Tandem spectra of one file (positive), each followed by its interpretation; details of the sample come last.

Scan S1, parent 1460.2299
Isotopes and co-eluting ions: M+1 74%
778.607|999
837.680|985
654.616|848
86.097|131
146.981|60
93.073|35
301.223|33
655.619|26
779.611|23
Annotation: No confident match or formula. tR 787 s. Collision energy 25.

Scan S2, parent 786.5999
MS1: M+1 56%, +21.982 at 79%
184.073|999 "C5H15NO4P+"
786.603|56 "C44H85NO8P+ (precursor)"
86.097|37
Annotation: Ion formula C44H85NO8P+; adduct and structure open. Likely class: Glycerophospholipids. tR 787 s. Collision energy 25.

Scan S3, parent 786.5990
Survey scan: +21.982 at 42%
184.073|999 "C5H15NO4P+"
786.600|57 "C44H85NO8P+ (precursor)"
86.097|38
Annotation: Ion formula C44H85NO8P+; adduct and structure open. tR 781 s. Collision energy 25.

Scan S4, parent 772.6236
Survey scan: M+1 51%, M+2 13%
197.081|999 "C10H13O4+"
184.073|766 "C5H15NO4P+"
81.070|238 "C6H9+"
95.086|199 "C7H11+"
107.085|151 "C8H11+"
149.132|130 "C11H17+"
301.209|127
109.101|125 "C8H13+"
239.095|115
135.117|114 "C10H15+"
123.117|112 "C9H15+"
121.101|88 "C9H13+"
93.070|85 "C7H9+"
467.852|67
119.087|63 "C9H11+"
237.111|60
585.393|60
223.095|55
631.570|55 "C41H75O4+"
253.001|54
83.086|54 "C6H11+"
147.115|52
137.133|52 "C10H17+"
181.085|51 "C10H13O3+"
144.919|48
102.128|45 "C6H16N+"
Annotation: Level 3: PC O-36:2 | C44H86NO7P | [M+H]+. Sum composition; the individual chains are not resolved. tR 790 s. Collision energy 25.

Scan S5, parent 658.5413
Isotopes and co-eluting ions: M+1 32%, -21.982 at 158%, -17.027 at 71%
313.273|999 "C19H37O3+"
337.272|206
95.086|149 "C7H11+"
623.500|140
133.086|123
81.070|116 "C6H9+"
89.060|109
385.271|102
109.102|95 "C8H13+"
293.228|85 "C22H29+"
121.102|72 "C9H13+"
133.102|64 "C10H13+"
119.086|63 "C9H11+"
83.086|61 "C6H11+"
85.102|60 "C6H13+"
93.070|60 "C7H9+"
311.236|58
145.102|54 "C11H13+"
123.117|49 "C9H15+"
313.312|49 "C20H41O2+"
117.070|48 "C9H9+"
171.117|47 "C13H15+"
131.086|47 "C10H11+"
91.055|46 "C7H7+"
105.071|45 "C8H9+"
135.117|43 "C10H15+"
173.133|43 "C13H17+"
239.238|43 "C16H31O+"
Annotation: Best ion formula, uncertain: C41H72NO5+. tR 789 s. Collision energy 25.

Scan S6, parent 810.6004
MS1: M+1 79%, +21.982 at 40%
184.073|999 "C5H15NO4P+"
669.617|90 "C45H81O3+"
810.600|59 "C46H85NO8P+ (precursor)"
86.097|40 "C5H12N+"
85.102|27
125.000|21
Annotation: [M+H]+ of PC 38:4, C46H84NO8P (rule-based lipid annotation). Only the total of carbons and double bonds is known. tR 783 s. Collision energy 25.

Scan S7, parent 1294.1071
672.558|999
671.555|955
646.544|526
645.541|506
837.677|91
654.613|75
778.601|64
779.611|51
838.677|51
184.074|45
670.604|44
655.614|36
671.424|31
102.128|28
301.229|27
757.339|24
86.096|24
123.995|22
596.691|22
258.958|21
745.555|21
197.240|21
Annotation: Unknown. tR 787 s. Collision energy 25.

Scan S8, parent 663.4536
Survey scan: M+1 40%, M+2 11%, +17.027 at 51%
495.265|999 "C30H40O4P+"
551.327|700 "C34H48O4P+"
607.390|422 "C38H56O4P+"
439.202|207 "C26H32O4P+"
342.307|54
341.304|53
383.140|25 "C22H24O4P+"
Annotation: Neutral formula C42H63O4P ([M+H]+); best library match Tris(2,4-di-tert-butylphenyl)phosphate, SMILES CC(C)(C)c1ccc(OP(=O)(Oc2ccc(C(C)(C)C)cc2C(C)(C)C)Oc2ccc(C(C)(C)C)cc2C(C)(C)C)c(C(C)(C)C)c1. No standard was run, so an isomer is possible. tR 791 s. Collision energy 25.

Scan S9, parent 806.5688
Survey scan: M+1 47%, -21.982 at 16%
184.073|999 "C5H15NO4P+"
806.567|53 "C46H81NO8P+ (precursor)"
86.097|43 "C5H12N+"
125.000|23
Annotation: [M+H]+ of PC 38:6, C46H80NO8P. tR 786 s. Collision energy 25.

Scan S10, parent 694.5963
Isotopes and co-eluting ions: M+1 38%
423.346|999 "C26H47O4+"
575.502|863 "C37H67O4+"
395.315|729 "C24H43O4+"
397.330|194
421.331|157 "C26H45O4+"
95.086|127 "C7H11+"
81.070|120 "C6H9+"
85.065|115 "C5H9O+"
265.253|97 "C18H33O+"
121.101|81 "C9H13+"
237.220|80
83.086|74 "C6H11+"
123.116|73 "C9H15+"
97.101|63 "C7H13+"
449.363|62 "C28H49O4+"
135.117|61 "C10H15+"
109.101|61 "C8H13+"
111.117|43 "C8H15+"
435.343|32
547.467|31
102.128|31
219.211|28
184.073|27
137.132|26
107.086|26
577.507|25
159.101|23
149.132|21
Annotation: Ion C42H80NO6+, likely [M+NH4]+ of C42H76O6; structure open. Likely class: Glycerolipids. tR 781 s. Collision energy 25.

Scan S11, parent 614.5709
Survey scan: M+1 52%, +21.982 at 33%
579.533|999 "C37H71O4+"
313.273|915
341.304|889 "C21H41O3+"
264.268|209 "C18H34N+"
95.086|100 "C7H11+"
85.102|66 "C6H13+"
81.070|66 "C6H9+"
89.060|61
239.236|61
109.101|60 "C8H13+"
83.086|59 "C6H11+"
133.086|56
97.101|56 "C7H13+"
267.268|44 "C18H35O+"
123.117|43 "C9H15+"
392.388|32
415.252|27
257.247|25
177.112|25
341.267|22
111.117|22
Annotation: Ion formula C37H76NO5+; adduct and structure open. Likely class: Glycerolipids. tR 784 s. Collision energy 25.

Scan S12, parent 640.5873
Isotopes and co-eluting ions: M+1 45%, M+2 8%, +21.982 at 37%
341.304|999
339.288|978
605.549|843 "C39H73O4+"
95.086|102 "C7H11+"
97.101|71 "C7H13+"
81.070|56 "C6H9+"
109.101|54 "C8H13+"
83.086|50 "C6H11+"
265.252|46 "C18H33O+"
85.101|45 "C6H13+"
123.116|37
111.117|34
135.117|34
121.101|33
622.607|32
267.266|31
313.272|27
137.132|21
Annotation: Fragments are those of a diacylglycerol. Mass fits DG 18:0_18:1, C39H74O5, as [M+NH4]+. Chain lengths come from the fragments; sn-positions and double-bond positions are open. tR 790 s. Collision energy 25.

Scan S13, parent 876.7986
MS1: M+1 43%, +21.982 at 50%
577.517|999
603.534|986 "C39H71O4+"
579.532|732
575.502|615 "C37H67O4+"
95.086|189 "C7H11+"
81.070|164 "C6H9+"
109.102|130 "C8H13+"
83.086|107 "C6H11+"
576.506|94
184.073|90
123.117|82 "C9H15+"
602.522|81
97.101|80 "C7H13+"
578.520|76
121.101|66 "C9H13+"
135.117|64 "C10H15+"
239.236|63
85.102|61 "C6H13+"
263.235|61
265.251|59
735.628|45
137.132|42 "C10H17+"
111.117|41 "C8H15+"
313.274|40 "C19H37O3+"
817.603|36
151.148|35
149.132|30
245.226|30
Annotation: triacylglycerol; TG 52:2; C55H102O6; [M+NH4]+. Only the total of carbons and double bonds is known. tR 789 s. Collision energy 25.

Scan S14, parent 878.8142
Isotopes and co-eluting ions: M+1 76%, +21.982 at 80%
579.533|999
577.518|961 "C37H69O4+"
605.549|655 "C39H73O4+"
184.073|348
95.086|160 "C7H11+"
81.070|122 "C6H9+"
109.101|103 "C8H13+"
83.086|81 "C6H11+"
97.101|75 "C7H13+"
239.236|71
604.534|69
85.102|68 "C6H13+"
578.523|67
123.117|62 "C9H15+"
265.252|57
580.536|55
301.232|49
576.509|48
581.542|46
135.117|44 "C10H15+"
111.117|39
121.102|39
267.268|34
137.133|33
598.487|32
737.634|26
86.097|26
313.272|25
Annotation: [M+NH4]+ of TG 52:1, C55H104O6 (rule-based lipid annotation). Only the total of carbons and double bonds is known. tR 785 s. Collision energy 25.

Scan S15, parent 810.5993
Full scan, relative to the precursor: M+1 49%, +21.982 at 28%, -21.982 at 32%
184.073|999 "C5H15NO4P+"
810.606|64 "C46H85NO8P+ (precursor)"
86.097|45 "C5H12N+"
125.000|21
Annotation: Level 3: PC 38:4 | C46H84NO8P | [M+H]+. Only the total of carbons and double bonds is known. tR 790 s. Collision energy 25.

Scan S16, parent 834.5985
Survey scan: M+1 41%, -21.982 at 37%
184.073|999 "C5H15NO4P+"
834.604|68 "C48H85NO8P+ (precursor)"
86.097|58 "C5H12N+"
207.997|27
125.000|24
Annotation: Lipid: PC 40:6 (C48H84NO8P, [M+H]+). tR 788 s. Collision energy 25.

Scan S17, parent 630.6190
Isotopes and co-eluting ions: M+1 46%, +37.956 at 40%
264.268|999
282.278|157 "C18H36NO+"
630.626|152 "C42H80NO2+ (precursor)"
612.607|117 "C42H78NO+"
252.268|100
Annotation: Head-group and chain ions give ceramide: Cer 18:1;O2/24:1, C42H81NO3, [M+H-H2O]+. Double-bond positions are not determined. tR 788 s. Collision energy 25.

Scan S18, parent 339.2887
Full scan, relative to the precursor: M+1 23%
339.289|999 "C21H39O3+ (precursor)"
95.086|144 "C7H11+"
83.086|131 "C6H11+"
81.070|114 "C6H9+"
97.102|108 "C7H13+"
121.101|96 "C9H13+"
135.117|94 "C10H15+"
109.101|93 "C8H13+"
111.117|51 "C8H15+"
149.132|50 "C11H17+"
265.252|46
107.086|45 "C8H11+"
93.070|34 "C7H9+"
247.241|32
123.117|32 "C9H15+"
85.102|29 "C6H13+"
111.081|24 "C7H11O+"
163.147|22
139.112|21 "C9H15O+"
79.054|21 "C6H7+"
97.065|20 "C6H9O+"
125.096|17 "C8H13O+"
151.148|16 "C11H19+"
137.132|16 "C10H17+"
153.127|15 "C10H17O+"
177.164|14 "C13H21+"
165.163|13 "C12H21+"
191.179|12
Annotation: Ion formula C21H39O3+; adduct and structure open. May be an in-source fragment. tR 784 s. Collision energy 25.

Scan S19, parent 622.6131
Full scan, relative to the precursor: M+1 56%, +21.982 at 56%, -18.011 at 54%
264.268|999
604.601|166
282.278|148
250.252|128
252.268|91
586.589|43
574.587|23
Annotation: ceramide; Cer 18:1;O2/22:0; C40H79NO3; [M+H]+. Double-bond positions are not determined. tR 790 s. Collision energy 25.

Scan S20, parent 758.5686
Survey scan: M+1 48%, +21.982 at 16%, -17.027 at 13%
184.073|999 "C5H15NO4P+"
758.569|51 "C42H81NO8P+ (precursor)"
86.097|38
Annotation: Lipid: PC 34:2 (C42H80NO8P, [M+H]+). tR 789 s. Collision energy 25.

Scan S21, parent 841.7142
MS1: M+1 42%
184.073|999 "C5H15NO4P+"
86.097|44 "C5H12N+"
782.621|29
823.687|28
658.629|22
Annotation: Level 3: SM 44:2;O2 | C49H97N2O6P | [M+H]+. Only the total of carbons and double bonds is known. tR 781 s. Collision energy 25.

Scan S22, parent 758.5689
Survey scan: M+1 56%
184.073|999 "C5H15NO4P+"
758.569|47 "C42H81NO8P+ (precursor)"
86.097|37
Annotation: phosphatidylcholine; PC 34:2; C42H80NO8P; [M+H]+. tR 781 s. Collision energy 25.

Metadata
Source: Mus musculus
Instrument: Thermo Q Exactive Plus Orbitrap
Method: positive mode, reversed phase C18
Genotype: wild type
Material: liver
Treatment: 24 h fasting, no NAC
Sample: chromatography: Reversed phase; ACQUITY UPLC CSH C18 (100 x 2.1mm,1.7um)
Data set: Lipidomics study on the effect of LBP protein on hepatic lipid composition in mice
